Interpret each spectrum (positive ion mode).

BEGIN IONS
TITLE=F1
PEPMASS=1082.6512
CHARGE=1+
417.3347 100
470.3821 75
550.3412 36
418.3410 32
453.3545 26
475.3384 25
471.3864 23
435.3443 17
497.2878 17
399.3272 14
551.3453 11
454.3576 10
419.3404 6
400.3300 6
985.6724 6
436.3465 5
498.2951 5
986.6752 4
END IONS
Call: The ion is C54H100NO16S2+. Another ion of the same compound would help confirm this. Confidence 0.95. RT = 289 s.
Peaks:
417.3347: C27H45O3+
435.3443: C27H47O4+

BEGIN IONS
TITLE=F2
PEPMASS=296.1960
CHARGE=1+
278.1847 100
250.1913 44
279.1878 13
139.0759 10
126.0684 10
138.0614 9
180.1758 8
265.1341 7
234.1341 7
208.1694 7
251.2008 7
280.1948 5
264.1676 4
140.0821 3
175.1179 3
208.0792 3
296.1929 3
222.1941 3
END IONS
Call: Likely formula C15H25N3O3 ([M+H]+, ion C15H26N3O3+). Confidence 0.79. RT = 226 s.
Peaks:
139.0759: C8H11O2+
180.1758: C12H22N+
208.1694: C13H22NO+
250.1913: C14H24N3O+
278.1847: C15H24N3O2+
296.1929: precursor

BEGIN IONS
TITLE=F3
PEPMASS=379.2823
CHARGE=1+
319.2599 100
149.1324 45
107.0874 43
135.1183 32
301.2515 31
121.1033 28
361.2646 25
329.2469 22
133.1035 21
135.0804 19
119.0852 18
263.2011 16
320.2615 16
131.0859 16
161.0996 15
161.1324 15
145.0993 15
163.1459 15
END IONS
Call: The ion is C23H39O4+. Confidence 0.91. RT = 349 s.
Peaks:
119.0852: C9H11+
131.0859: C10H11+
135.0804: C9H11O+
149.1324: C11H17+
161.1324: C12H17+
263.2011: C17H27O2+
301.2515: C21H33O+
319.2599: C21H35O2+
329.2469: C22H33O2+

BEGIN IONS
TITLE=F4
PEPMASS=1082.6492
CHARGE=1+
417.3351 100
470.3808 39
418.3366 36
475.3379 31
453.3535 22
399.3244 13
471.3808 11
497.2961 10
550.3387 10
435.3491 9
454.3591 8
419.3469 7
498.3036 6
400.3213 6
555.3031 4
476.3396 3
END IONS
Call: The ion is C54H100NO16S2+. Another ion of the same compound would help confirm this. Confidence 0.95. RT = 262 s.
Peaks:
399.3244: C27H43O2+
471.3808: C31H51O3+

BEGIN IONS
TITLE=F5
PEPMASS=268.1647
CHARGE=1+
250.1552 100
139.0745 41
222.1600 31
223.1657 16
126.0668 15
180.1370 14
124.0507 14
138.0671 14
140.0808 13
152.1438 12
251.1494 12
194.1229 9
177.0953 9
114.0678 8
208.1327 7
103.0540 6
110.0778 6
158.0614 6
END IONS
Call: Likely formula C13H21N3O3 ([M+H]+, ion C13H22N3O3+). Confidence 0.91. RT = 195 s.
Peaks:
103.0540: C8H7+
124.0507: C5H6N3O+
126.0668: C5H8N3O+
139.0745: C8H11O2+
152.1438: C10H18N+
158.0614: C10H8NO+
180.1370: C11H18NO+
208.1327: C12H18NO2+
222.1600: C12H20N3O+
250.1552: C13H20N3O2+

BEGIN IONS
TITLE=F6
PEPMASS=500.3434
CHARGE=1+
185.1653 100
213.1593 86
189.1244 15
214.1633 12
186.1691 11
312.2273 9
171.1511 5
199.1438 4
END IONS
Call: Likely formula C24H45N5O6 ([M+H]+, ion C24H46N5O6+). Confidence 0.95. RT = 186 s.
Peaks:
185.1653: C10H21N2O+
189.1244: C8H17N2O3+
199.1438: C10H19N2O2+
213.1593: C11H21N2O2+
312.2273: C16H30N3O3+
Ranked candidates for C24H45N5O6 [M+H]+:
CC(C)CC(N)C(=O)NC(C(=O)NC(C(=O)NC(CC(C)C)C(=O)NCC(=O)O)C(C)C)C(C)C (in silico), p=6%
CCC(C)C(NC(=O)C(N)C(C)C)C(=O)NC(C(=O)NC(C(=O)NCC(=O)O)C(C)CC)C(C)C, p=4%
none of these, p=90%

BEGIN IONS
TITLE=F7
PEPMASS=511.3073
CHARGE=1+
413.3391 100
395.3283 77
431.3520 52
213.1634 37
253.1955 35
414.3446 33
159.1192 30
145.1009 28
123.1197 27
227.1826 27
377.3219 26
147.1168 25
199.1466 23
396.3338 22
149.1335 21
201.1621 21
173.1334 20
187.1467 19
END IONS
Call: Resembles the [M+H-2H2O]+ spectrum of a known compound (CC(CCCC(C)(O)COS(=O)(=O)O)C1CCC2C3C(O)CC4CC(O)CCC4(C)C3CC(O)C12C, m/z 497.2931); the precursor differs by +CH2. That gives C28H47O6S+. Suggests one more CH2 (methylated form or homolog). The scaffold is a hypothesis. RT = 309 s.
Peaks:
145.1009: C11H13+
147.1168: C11H15+
149.1335: C11H17+
159.1192: C9H19S+
173.1334: C13H17+
187.1467: C14H19+
199.1466: C15H19+
201.1621: C15H21+
213.1634: C16H21+
227.1826: C14H27S+
253.1955: C19H25+
413.3391: C28H45O2+
431.3520: C28H47O3+

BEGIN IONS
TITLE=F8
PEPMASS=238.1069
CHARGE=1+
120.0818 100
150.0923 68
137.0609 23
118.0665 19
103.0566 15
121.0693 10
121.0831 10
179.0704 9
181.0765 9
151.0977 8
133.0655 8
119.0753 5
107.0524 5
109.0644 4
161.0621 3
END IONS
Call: Likely formula C12H15NO4 ([M+H]+, ion C12H16NO4+). Confidence 0.95. RT = 182 s.
Peaks:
118.0665: C8H8N+
120.0818: C8H10N+
133.0655: C9H9O+
137.0609: C8H9O2+
150.0923: C9H12NO+
179.0704: C10H11O3+
Ranked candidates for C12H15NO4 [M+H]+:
N-Acetyl-O-methyltyrosine, COc1ccc(CC(NC(C)=O)C(=O)O)cc1, p=30%
none of these, p=70%

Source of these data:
Source given for the study: animalia
MS platform: maXis
Preparation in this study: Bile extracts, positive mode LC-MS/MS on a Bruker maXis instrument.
Method: positive mode LC-MS/MS, maXis
Material: bile
Data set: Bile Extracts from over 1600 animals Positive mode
